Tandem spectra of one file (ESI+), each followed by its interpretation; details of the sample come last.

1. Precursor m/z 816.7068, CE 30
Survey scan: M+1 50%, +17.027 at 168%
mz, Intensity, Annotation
95.0855, 4976, C7H11+
107.0855, 1755, C8H11+
109.1014, 2969, C8H13+
121.1010, 3005, C9H13+
123.1173, 2957, C9H15+
135.1171, 2717, C10H15+
149.1326, 1854, C11H17+
184.0740, 2379, 
189.1639, 2426, C14H21+
325.2742, 5122, 
531.4408, 10000, C34H59O4+
547.4736, 1991, 
549.4808, 2247, 
575.4981, 9810, 
Annotation: C51H94NO6+; most likely C51H90O6 as [M+NH4]+. No structure assigned. Retention 1225 s.

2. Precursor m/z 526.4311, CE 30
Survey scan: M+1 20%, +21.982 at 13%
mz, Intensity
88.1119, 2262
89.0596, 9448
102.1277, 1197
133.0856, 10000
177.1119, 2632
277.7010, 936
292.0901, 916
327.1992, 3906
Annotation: The ion is C27H60NO8+. Retention 1222 s.

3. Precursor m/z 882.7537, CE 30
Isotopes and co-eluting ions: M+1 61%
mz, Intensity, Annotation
93.0695, 4790, C7H9+
95.0853, 10000, C7H11+
107.0853, 5054, C8H11+
109.1008, 5449, C8H13+
119.0852, 3501, C9H11+
121.1009, 5537, C9H13+
135.1167, 5049, C10H15+
161.1326, 3450, C12H17+
561.4867, 5615, C36H65O4+
562.4922, 8530, 
585.4879, 5737, C38H65O4+
586.4915, 9326, 
588.5045, 5757, 
624.5061, 6816, 
Annotation: [M+NH4]+ of TG 53:6, C56H96O6 (rule-based lipid annotation). Retention 1224 s.

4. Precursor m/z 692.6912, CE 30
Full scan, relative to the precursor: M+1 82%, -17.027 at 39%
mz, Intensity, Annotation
83.0854, 9712, C6H11+
85.1002, 2644, C6H13+
88.1119, 6968, 
95.0857, 10000, C7H11+
97.1012, 8394, C7H13+
109.1012, 9863, C8H13+
111.1169, 3748, C8H15+
123.1173, 3467, C9H15+
137.1322, 6260, C10H17+
158.8267, 2966, 
Annotation: Best ion formula, uncertain: C45H90NO3+. Retention 1220 s.

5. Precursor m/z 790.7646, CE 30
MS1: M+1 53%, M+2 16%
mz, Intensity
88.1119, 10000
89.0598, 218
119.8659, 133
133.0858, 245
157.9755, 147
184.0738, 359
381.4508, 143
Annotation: Unknown. Retention 1227 s.

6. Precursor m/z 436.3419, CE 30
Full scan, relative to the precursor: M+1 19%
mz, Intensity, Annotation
63.0182, 1241, 
74.0965, 1841, 
88.1118, 3538, 
149.0231, 10000, C8H5O3+
167.0345, 1863, C8H7O4+
418.3304, 1371, C26H44NO3+ (loss of H2O)
Annotation: The ion is C26H46NO4+. Retention 1221 s.

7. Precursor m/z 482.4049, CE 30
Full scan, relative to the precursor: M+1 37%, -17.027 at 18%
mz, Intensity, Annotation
88.1121, 2183, 
89.0596, 10000, 
102.1279, 1614, 
115.1417, 1252, 
133.0859, 9009, 
177.1114, 2761, 
283.1753, 5161, C12H27O7+
Annotation: The ion is C25H56NO7+. Likely class: Organooxygen compounds. Retention 1229 s.

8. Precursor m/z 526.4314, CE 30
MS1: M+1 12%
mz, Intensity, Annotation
88.1122, 2705, 
89.0597, 8853, 
102.1278, 857, 
133.0857, 10000, 
167.1389, 837, 
177.1119, 3223, 
196.2152, 867, 
215.8120, 788, 
251.9721, 737, 
295.3341, 782, 
327.2004, 1174, C14H31O8+
344.9562, 800, 
Annotation: The ion is C27H60NO8+. Retention 1228 s.

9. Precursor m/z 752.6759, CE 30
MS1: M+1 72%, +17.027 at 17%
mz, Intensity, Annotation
81.0696, 1230, C6H9+
85.1008, 1144, C6H13+
88.1119, 10000, 
89.1155, 1322, 
95.0857, 2390, C7H11+
102.1277, 1175, 
109.1011, 1602, C8H13+
439.3790, 1283, 
451.3769, 1165, C28H51O4+
467.4099, 2981, C29H55O4+
479.4088, 1315, C30H55O4+
507.4383, 1910, 
523.4700, 1967, C33H63O4+
535.4761, 1521, 
Annotation: The ion is C46H90NO6+. Likely class: Glycerolipids. Retention 1221 s.

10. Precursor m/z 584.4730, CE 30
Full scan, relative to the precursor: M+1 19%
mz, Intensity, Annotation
88.1119, 3718, 
89.0593, 9072, C4H9O2+
90.9787, 1580, 
102.1274, 2253, 
133.0857, 10000, C6H13O3+
177.1131, 2766, 
276.8375, 1576, 
398.0283, 1602, 
Annotation: The ion is C30H66NO9+. Likely class: Organooxygen compounds. Retention 1221 s.

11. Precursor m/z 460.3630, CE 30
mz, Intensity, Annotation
68.8860, 1382, 
88.1117, 10000, 
102.1276, 4822, 
119.0856, 2352, C9H11+
159.0653, 5747, C7H11O4+
339.2316, 1289, 
383.3175, 3728, 
Annotation: The ion is C25H50NO6+. Retention 1223 s.

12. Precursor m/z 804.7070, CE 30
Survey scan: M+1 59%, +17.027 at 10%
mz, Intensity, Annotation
95.0854, 3879, C7H11+
97.1009, 2085, C7H13+
109.1010, 3035, C8H13+
121.1009, 2054, C9H13+
123.1167, 1924, C9H15+
135.1167, 1851, C10H15+
507.4410, 6748, C32H59O4+
521.4548, 2473, C33H61O4+
535.4720, 8374, C34H63O4+
547.4719, 10000, C35H63O4+
548.4758, 1646, 
549.4854, 2295, C35H65O4+
561.4875, 1871, C36H65O4+
563.5034, 5093, C36H67O4+
Annotation: [M+NH4]+ of TG 47:3, C50H90O6 (rule-based lipid annotation). Sum composition; the individual chains are not resolved. Retention 1230 s.

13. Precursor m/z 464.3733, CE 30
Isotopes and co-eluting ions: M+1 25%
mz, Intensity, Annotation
74.0963, 10000, C4H12N+
88.1118, 6694, C5H14N+
102.1278, 3472, C6H16N+
114.8780, 1271, 
131.8950, 1069, 
168.0338, 1046, 
183.0157, 1024, 
233.1915, 1017, 
331.9282, 1113, 
Annotation: The ion is C28H50NO4+. Retention 1229 s.

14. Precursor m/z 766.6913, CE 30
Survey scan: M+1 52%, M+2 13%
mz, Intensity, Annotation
81.0698, 3484, C6H9+
83.0853, 3450, C6H11+
95.0852, 5596, C7H11+
97.1010, 3657, C7H13+
102.1275, 3416, 
109.1006, 4204, C8H13+
123.1166, 3196, C9H15+
467.4094, 8218, C29H55O4+
481.4246, 4160, C30H57O4+
507.4402, 9888, C32H59O4+
521.4558, 10000, C33H61O4+
523.4699, 5474, C33H63O4+
535.4709, 3306, C34H63O4+
549.4879, 9478, C35H65O4+
Annotation: The ion is C47H92NO6+. Retention 1221 s.

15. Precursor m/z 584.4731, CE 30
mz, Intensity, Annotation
88.1119, 3203, 
89.0594, 10000, C4H9O2+
102.1273, 2374, 
107.9636, 1503, 
133.0856, 9526, C6H13O3+
177.1125, 4038, C8H17O4+
283.2526, 1750, 
371.2239, 2037, 
414.1246, 1681, 
Annotation: The ion is C30H66NO9+. Retention 1231 s.

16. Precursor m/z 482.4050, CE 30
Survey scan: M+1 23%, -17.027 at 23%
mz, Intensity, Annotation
58.8998, 1077, 
88.1118, 2556, 
89.0596, 10000, 
102.1277, 1578, 
133.0858, 8257, 
177.1114, 2476, 
195.1218, 1120, C8H19O5+
214.2678, 1011, 
253.8844, 1119, 
283.1759, 4023, 
Annotation: The ion is C25H56NO7+. Likely class: Organooxygen compounds. Retention 1223 s.

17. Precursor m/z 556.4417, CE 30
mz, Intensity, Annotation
88.1124, 2450, 
89.0595, 9331, C4H9O2+
102.1275, 2407, 
133.0858, 10000, C6H13O3+
140.8310, 1266, 
166.8221, 1227, 
177.1123, 1774, C8H17O4+
Annotation: The ion is C28H62NO9+. Likely class: Organooxygen compounds. Retention 1227 s.

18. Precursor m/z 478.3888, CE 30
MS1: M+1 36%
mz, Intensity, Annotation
88.1119, 10000, C5H14N+
102.1275, 172, 
Annotation: The ion is C29H52NO4+. Retention 1224 s.

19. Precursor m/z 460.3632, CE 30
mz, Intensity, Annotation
88.1119, 10000, 
90.9162, 1381, 
102.1275, 6909, 
103.1299, 1383, 
119.0851, 2712, C9H11+
159.0651, 4375, C7H11O4+
192.8025, 1550, 
383.3167, 4170, 
Annotation: The ion is C25H50NO6+. Retention 1230 s.

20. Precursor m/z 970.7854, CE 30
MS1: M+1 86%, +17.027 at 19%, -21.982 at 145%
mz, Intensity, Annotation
104.1122, 5732, 
107.0857, 8872, C8H11+
113.9319, 5630, 
119.0854, 7646, C9H11+
121.1006, 6890, C9H13+
131.0857, 10000, C10H11+
133.1019, 8677, C10H13+
147.1175, 9736, C11H15+
189.1631, 6826, C14H21+
201.1626, 7412, C15H21+
649.5262, 6753, C39H71NO6+•
651.5286, 7676, 
688.0914, 6665, 
Annotation: The ion is C63H104NO6+. Retention 1223 s.

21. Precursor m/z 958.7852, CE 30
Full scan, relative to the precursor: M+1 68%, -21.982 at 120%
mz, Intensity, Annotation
105.0699, 9209, C8H9+
107.0854, 6597, C8H11+
109.1016, 5635, C8H13+
117.0704, 6250, C9H9+
119.0857, 9644, C9H11+
121.1013, 7495, C9H13+
131.0859, 10000, C10H11+
133.1017, 7588, C10H13+
135.1165, 6997, C10H15+
145.1012, 7041, C11H13+
354.3098, 8159, 
639.5328, 8682, C42H71O4+
640.5403, 8628, C42H72O4+•
641.5443, 6182, 
Annotation: The ion is C62H104NO6+. Retention 1233 s.

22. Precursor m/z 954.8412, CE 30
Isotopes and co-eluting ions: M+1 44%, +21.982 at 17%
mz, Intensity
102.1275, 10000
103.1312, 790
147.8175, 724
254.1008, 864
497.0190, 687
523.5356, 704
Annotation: No annotation. Retention 1231 s.

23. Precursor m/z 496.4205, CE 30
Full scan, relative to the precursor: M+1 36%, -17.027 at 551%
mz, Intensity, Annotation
88.1121, 4849, 
89.0598, 9565, 
110.0237, 1877, 
133.0858, 10000, 
177.1127, 2423, 
180.1773, 1864, 
283.1754, 5430, C12H27O7+
377.9195, 1702, 
Annotation: The ion is C26H58NO7+. Retention 1229 s.

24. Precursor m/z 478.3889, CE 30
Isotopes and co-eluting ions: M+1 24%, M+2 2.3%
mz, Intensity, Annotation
88.1119, 10000, C5H14N+
102.1276, 167, 
Annotation: The ion is C29H52NO4+. Retention 1230 s.

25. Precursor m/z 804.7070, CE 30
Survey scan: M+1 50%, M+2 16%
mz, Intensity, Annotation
95.0853, 1545, C7H11+
109.1009, 1298, C8H13+
121.1009, 1731, C9H13+
123.1166, 937, C9H15+
135.1167, 1617, C10H15+
149.1324, 873, C11H17+
205.1949, 979, C15H25+
223.2056, 1079, C15H27O+
297.2423, 922, C18H33O3+
325.2735, 1323, C20H37O3+
519.4407, 4468, C33H59O4+
547.4718, 10000, C35H63O4+
548.4748, 1172, 
575.5029, 944, C37H67O4+
Annotation: Lipid: TG 47:3 (C50H90O6, [M+NH4]+). Sum composition; the individual chains are not resolved. Retention 1226 s.

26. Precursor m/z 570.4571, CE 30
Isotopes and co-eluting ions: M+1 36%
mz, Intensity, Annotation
88.1120, 1426, 
89.0595, 8589, C4H9O2+
102.1274, 1176, 
133.0857, 10000, C6H13O3+
177.1119, 3862, C8H17O4+
371.2291, 1962, 
Annotation: C29H64NO9+; most likely C29H60O9 as [M+NH4]+. No structure assigned. Retention 1232 s.
Chance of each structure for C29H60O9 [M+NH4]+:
  CCCCCCCCCCCC(C)OCCOCCOCCOCCOCCOCCOCCOCCO, p=0.26
  CCCCCCCCCCCCCOCCOCCOCCOCCOCCOCCOCCOCCO, p=0.14
  CCCCCCCCCCC(CC)OCCOCCOCCOCCOCCOCCOCCOCCO (in silico), p=0.04
  CCCCCCC(CCCCCC)OCCOCCOCCOCCOCCOCCOCCOCCO (in silico), p=0.03
  not listed, p=0.53

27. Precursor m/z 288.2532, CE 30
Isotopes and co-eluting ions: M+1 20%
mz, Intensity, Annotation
55.9041, 953, 
88.0754, 5151, C4H10NO+
106.0858, 10000, C4H12NO2+
164.1431, 1017, 
227.2007, 2072, C14H27O2+ (loss of C2H7NO)
244.2222, 1166, 
275.1667, 933, 
288.2545, 1469, precursor
Annotation: Lauryl diethanolamide, CCCCCCCCCCCC(=O)N(CCO)CCO or a close isomer (C16H33NO3, [M+H]+). Likely class: Fatty Acyls. Retention 1220 s.
Chance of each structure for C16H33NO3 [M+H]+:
  Lauryl diethanolamide, CCCCCCCCCCCC(=O)N(CCO)CCO, p=0.16
  not listed, p=0.84

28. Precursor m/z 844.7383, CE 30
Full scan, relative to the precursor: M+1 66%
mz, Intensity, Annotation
95.0853, 4946, C7H11+
97.1009, 1677, C7H13+
109.1009, 3860, C8H13+
121.1010, 2668, C9H13+
123.1166, 2476, C9H15+
135.1166, 2198, C10H15+
545.4559, 4531, C35H61O4+
547.4717, 10000, C35H63O4+
549.4878, 2817, C35H65O4+
559.4709, 2637, C36H63O4+
573.4867, 2798, C37H65O4+
585.4879, 2595, C38H65O4+
599.5031, 4646, C39H67O4+
601.5187, 2568, C39H69O4+
Annotation: [M+NH4]+ of TG 50:4, C53H94O6 (rule-based lipid annotation). Retention 1229 s.

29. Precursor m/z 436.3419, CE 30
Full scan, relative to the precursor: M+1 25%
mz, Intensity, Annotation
74.0960, 2477, C4H12N+
78.9070, 1777, 
78.9333, 1892, 
88.1120, 6440, C5H14N+
102.1278, 2659, C6H16N+
128.1241, 1891, 
149.0230, 10000, C8H5O3+
167.0344, 2192, C8H7O4+
344.1063, 2175, 
Annotation: The ion is C26H46NO4+. Retention 1228 s.
Chance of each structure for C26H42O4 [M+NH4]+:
  Dinonyl phthalate, CCCCCCCCCOC(=O)c1ccccc1C(=O)OCCCCCCCCC, p=0.10
  Octyl decyl phthalate, CCCCCCCCCCOC(=O)c1ccccc1C(=O)OCCCCCCCC, p=0.04
  not listed, p=0.86

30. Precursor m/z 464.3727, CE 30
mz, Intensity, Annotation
74.0961, 10000, C4H12N+
88.1118, 6387, C5H14N+
102.1278, 2673, C6H16N+
130.9630, 872, 
174.8808, 917, 
225.9510, 858, 
229.9238, 949, 
366.8845, 955, 
383.7516, 860, 
Annotation: The ion is C28H50NO4+. Retention 1221 s.

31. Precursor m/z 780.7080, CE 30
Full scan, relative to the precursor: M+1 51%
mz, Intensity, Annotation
83.0855, 1174, C6H11+
95.0853, 2793, C7H11+
97.1010, 1438, C7H13+
102.1275, 3979, 
103.1312, 1110, 
109.1010, 1666, C8H13+
111.1173, 1168, C8H15+
123.1165, 1232, C9H15+
495.4391, 3245, C31H59O4+
509.4557, 3599, C32H61O4+
521.4561, 10000, C33H61O4+
523.4698, 1870, C33H63O4+
535.4703, 4111, C34H63O4+
549.4863, 3374, C35H65O4+
Annotation: The ion is C48H94NO6+. Likely class: Glycerolipids. Retention 1226 s.

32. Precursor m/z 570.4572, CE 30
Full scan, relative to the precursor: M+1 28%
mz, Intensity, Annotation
88.1117, 1907, 
89.0594, 10000, C4H9O2+
102.1275, 1415, 
111.9691, 883, 
133.0856, 9819, C6H13O3+
177.1120, 4534, C8H17O4+
352.9928, 1105, 
371.2281, 2783, 
372.2313, 989, 
456.2213, 912, 
Annotation: C29H64NO9+; most likely C29H60O9 as [M+NH4]+. No structure assigned. Retention 1225 s.
Chance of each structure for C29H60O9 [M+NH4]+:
  CCCCCCCCCCCC(C)OCCOCCOCCOCCOCCOCCOCCOCCO, p=0.26
  CCCCCCCCCCCCCOCCOCCOCCOCCOCCOCCOCCOCCO, p=0.14
  CCCCCCCCCCC(CC)OCCOCCOCCOCCOCCOCCOCCOCCO (in silico), p=0.04
  CCCCCCC(CCCCCC)OCCOCCOCCOCCOCCOCCOCCOCCO (in silico), p=0.03
  not listed, p=0.53

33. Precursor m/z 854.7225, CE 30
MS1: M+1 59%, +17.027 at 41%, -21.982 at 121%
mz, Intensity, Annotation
91.0541, 2141, C7H7+
95.0851, 4062, C7H11+
109.1009, 2244, C8H13+
117.0698, 1785, C9H9+
119.0849, 1875, C9H11+
121.1008, 2483, C9H13+
131.0853, 2771, C10H11+
145.1009, 1829, C11H13+
201.1631, 3640, C15H21+
285.2484, 1749, 
325.2726, 2119, C20H37O3+
535.4725, 10000, C34H63O4+
569.4562, 2810, C37H61O4+
589.5187, 1832, C38H69O4+
Annotation: Best ion formula, uncertain: C54H96NO6+. Retention 1223 s.

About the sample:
Instrument: Thermo Orbitrap ID-X Tribrid
Method: positive mode lipidomics, C18
Run type: pooled QC
Sample: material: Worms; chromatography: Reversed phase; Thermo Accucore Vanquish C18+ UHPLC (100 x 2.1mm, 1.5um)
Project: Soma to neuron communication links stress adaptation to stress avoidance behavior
